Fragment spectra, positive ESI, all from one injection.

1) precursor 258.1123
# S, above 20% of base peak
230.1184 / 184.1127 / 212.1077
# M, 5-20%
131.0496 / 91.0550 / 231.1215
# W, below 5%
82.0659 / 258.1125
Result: Level 3: related to the [M+H]+ ion of Indole-3-pyrubate, O=C(O)C(=O)Cc1c[nH]c2ccccc12, with +C4H6 (+54.0470 Da). (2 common, 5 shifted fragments) So [M+H]+ of C15H15NO3. The link is tentative. It comes off at 724 s.
Peaks:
- 258.1125 C15H16NO3+ (precursor)
- 230.1184 C14H16NO2+ loss of CO
- 212.1077 C14H14NO+ loss of CH2O2
- 184.1127 C13H14N+ loss of C2H2O3
- 131.0496 C9H7O+ loss of C6H9NO2

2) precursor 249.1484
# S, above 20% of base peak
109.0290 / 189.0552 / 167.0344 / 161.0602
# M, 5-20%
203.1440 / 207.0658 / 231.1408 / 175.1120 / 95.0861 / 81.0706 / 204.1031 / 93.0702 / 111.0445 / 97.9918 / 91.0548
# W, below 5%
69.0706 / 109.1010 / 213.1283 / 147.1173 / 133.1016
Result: Composition C15H21O3+; not identified further. Confidence 1.00. It comes off at 721 s.
Peaks:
- 213.1283 C15H17O+ loss of 2 H2O
- 203.1440 C14H19O+ loss of CH2O2
- 175.1120 C12H15O+ loss of C3H6O2
- 161.0602 C10H9O2+ loss of C5H12O
- 147.1173 C11H15+ loss of C4H6O3
- 133.1016 C10H13+ loss of C5H8O3
- 111.0445 C6H7O2+ loss of C9H14O
- 109.1010 C8H13+ loss of C7H8O3
- 109.0290 C6H5O2+ loss of C9H16O
- 95.0861 C7H11+ loss of C8H10O3
- 93.0702 C7H9+ loss of C8H12O3
- 91.0548 C7H7+ loss of C8H14O3
- 81.0706 C6H9+ loss of C9H12O3
- 69.0706 C5H9+ loss of C10H12O3

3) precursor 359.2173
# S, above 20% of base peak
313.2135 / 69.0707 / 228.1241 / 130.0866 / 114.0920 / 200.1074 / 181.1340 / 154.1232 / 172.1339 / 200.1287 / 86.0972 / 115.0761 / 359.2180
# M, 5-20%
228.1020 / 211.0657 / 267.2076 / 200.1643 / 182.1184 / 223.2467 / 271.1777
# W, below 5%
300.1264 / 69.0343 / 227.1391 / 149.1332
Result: C17H31N2O6+; most likely C17H30N2O6 as [M+H]+. No structure assigned. Confidence 0.86. It comes off at 720 s.
Peaks:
- 359.2180 C17H31N2O6+ (precursor)
- 313.2135 C16H29N2O4+ loss of CH2O2
- 267.2076 C15H27N2O2+ loss of C2H4O4
- 228.1241 C11H18NO4+ loss of C6H13NO2
- 228.1020 C14H14NO2+ loss of C3H17NO4
- 227.1391 C11H19N2O3+ loss of C6H12O3
- 200.1287 C10H18NO3+ loss of C7H13NO3
- 182.1184 C10H16NO2+ loss of C7H15NO4
- 181.1340 C10H17N2O+ loss of C7H14O5
- 172.1339 C9H18NO2+ loss of C8H13NO4
- 154.1232 C9H16NO+
- 149.1332 C11H17+
- 130.0866 C6H12NO2+
- 115.0761 C6H11O2+
- 114.0920 C6H12NO+
- 86.0972 C5H12N+
- 69.0707 C5H9+
- 69.0343 C4H5O+

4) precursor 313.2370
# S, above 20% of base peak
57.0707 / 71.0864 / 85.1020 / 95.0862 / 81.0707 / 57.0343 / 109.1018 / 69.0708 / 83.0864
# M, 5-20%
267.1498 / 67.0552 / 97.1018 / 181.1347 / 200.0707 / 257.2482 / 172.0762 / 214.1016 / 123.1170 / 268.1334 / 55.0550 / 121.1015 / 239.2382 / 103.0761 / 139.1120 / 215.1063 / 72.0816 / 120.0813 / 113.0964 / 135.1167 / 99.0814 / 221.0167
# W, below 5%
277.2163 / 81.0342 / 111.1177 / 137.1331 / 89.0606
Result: Composition C18H33O4+; not identified further. Confidence 0.95. It comes off at 726 s.
Peaks:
- 257.2482 C16H33O2+ loss of C2O2
- 239.2382 C16H31O+ loss of C2H2O3
- 139.1120 C9H15O+ loss of C9H18O3
- 137.1331 C10H17+ loss of C8H16O4
- 135.1167 C10H15+ loss of C8H18O4
- 123.1170 C9H15+ loss of C9H18O4
- 121.1015 C9H13+ loss of C9H20O4
- 113.0964 C7H13O+
- 111.1177 C8H15+
- 109.1018 C8H13+
- 103.0761 C5H11O2+
- 99.0814 C6H11O+
- 97.1018 C7H13+
- 95.0862 C7H11+
- 85.1020 C6H13+
- 83.0864 C6H11+
- 81.0707 C6H9+
- 81.0342 C5H5O+
- 71.0864 C5H11+
- 69.0708 C5H9+
- 67.0552 C5H7+
- 57.0707 C4H9+
- 57.0343 C3H5O+
- 55.0550 C4H7+

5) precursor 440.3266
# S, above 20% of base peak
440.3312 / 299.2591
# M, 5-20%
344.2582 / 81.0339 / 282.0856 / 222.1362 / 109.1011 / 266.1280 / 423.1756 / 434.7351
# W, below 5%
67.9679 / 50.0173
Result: Unassigned. It comes off at 725 s.

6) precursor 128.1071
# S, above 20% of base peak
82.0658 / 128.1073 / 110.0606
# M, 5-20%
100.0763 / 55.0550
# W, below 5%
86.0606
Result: Composition C7H14NO+; not identified further. Confidence 1.00. It comes off at 720 s.
Peaks:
- 128.1073 C7H14NO+ (precursor)
- 100.0763 C5H10NO+ loss of C2H4
- 86.0606 C4H8NO+ loss of C3H6
- 82.0658 C5H8N+ loss of C2H6O
- 55.0550 C4H7+ loss of C3H7NO

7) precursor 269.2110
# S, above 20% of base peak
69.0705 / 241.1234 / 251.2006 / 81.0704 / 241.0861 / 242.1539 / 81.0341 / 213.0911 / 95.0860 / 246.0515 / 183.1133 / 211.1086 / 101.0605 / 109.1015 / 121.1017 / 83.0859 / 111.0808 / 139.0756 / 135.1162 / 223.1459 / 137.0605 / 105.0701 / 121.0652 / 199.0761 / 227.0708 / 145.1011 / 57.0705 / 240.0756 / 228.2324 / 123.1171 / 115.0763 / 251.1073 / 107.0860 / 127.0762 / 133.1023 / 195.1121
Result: Composition C16H29O3+; not identified further. Confidence 0.99. It comes off at 725 s.
Peaks:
- 145.1011 C11H13+ loss of C5H16O3
- 139.0756 C8H11O2+ loss of C8H18O
- 137.0605 C8H9O2+ loss of C8H20O
- 133.1023 C10H13+ loss of C6H16O3
- 127.0762 C7H11O2+ loss of C9H18O
- 123.1171 C9H15+ loss of C7H14O3
- 121.1017 C9H13+ loss of C7H16O3
- 121.0652 C8H9O+ loss of C8H20O2
- 115.0763 C6H11O2+ loss of C10H18O
- 111.0808 C7H11O+ loss of C9H18O2
- 109.1015 C8H13+ loss of C8H16O3
- 107.0860 C8H11+ loss of C8H18O3
- 105.0701 C8H9+ loss of C8H20O3
- 101.0605 C5H9O2+ loss of C11H20O
- 95.0860 C7H11+ loss of C9H18O3
- 83.0859 C6H11+ loss of C10H18O3
- 81.0704 C6H9+ loss of C10H20O3
- 81.0341 C5H5O+ loss of C11H24O2
- 69.0705 C5H9+
- 57.0705 C4H9+

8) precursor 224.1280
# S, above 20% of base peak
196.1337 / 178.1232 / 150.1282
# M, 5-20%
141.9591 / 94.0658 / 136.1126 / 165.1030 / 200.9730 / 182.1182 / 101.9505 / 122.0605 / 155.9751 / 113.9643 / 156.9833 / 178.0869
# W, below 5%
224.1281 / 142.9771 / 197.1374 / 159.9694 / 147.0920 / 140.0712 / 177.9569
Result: Composition C12H18NO3+; not identified further. Confidence 1.00. It comes off at 726 s.
Peaks:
- 224.1281 C12H18NO3+ (precursor)
- 196.1337 C11H18NO2+ loss of CO
- 182.1182 C10H16NO2+ loss of C2H2O
- 178.1232 C11H16NO+ loss of CH2O2
- 178.0869 C10H12NO2+ loss of C2H6O
- 150.1282 C10H16N+ loss of C2H2O3
- 140.0712 C7H10NO2+ loss of C5H8O
- 136.1126 C9H14N+ loss of C3H4O3
- 122.0605 C7H8NO+ loss of C5H10O2
- 94.0658 C6H8N+ loss of C6H10O3

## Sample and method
Source given for the study: cereal vinegar sediment (food)
Mass spectrometer: Q Exactive HF-X
Sample: extract: 80% methanol; material: cereal vinegar sediment; method: positive mode, HSS T3, Q Exactive HF-X
Title: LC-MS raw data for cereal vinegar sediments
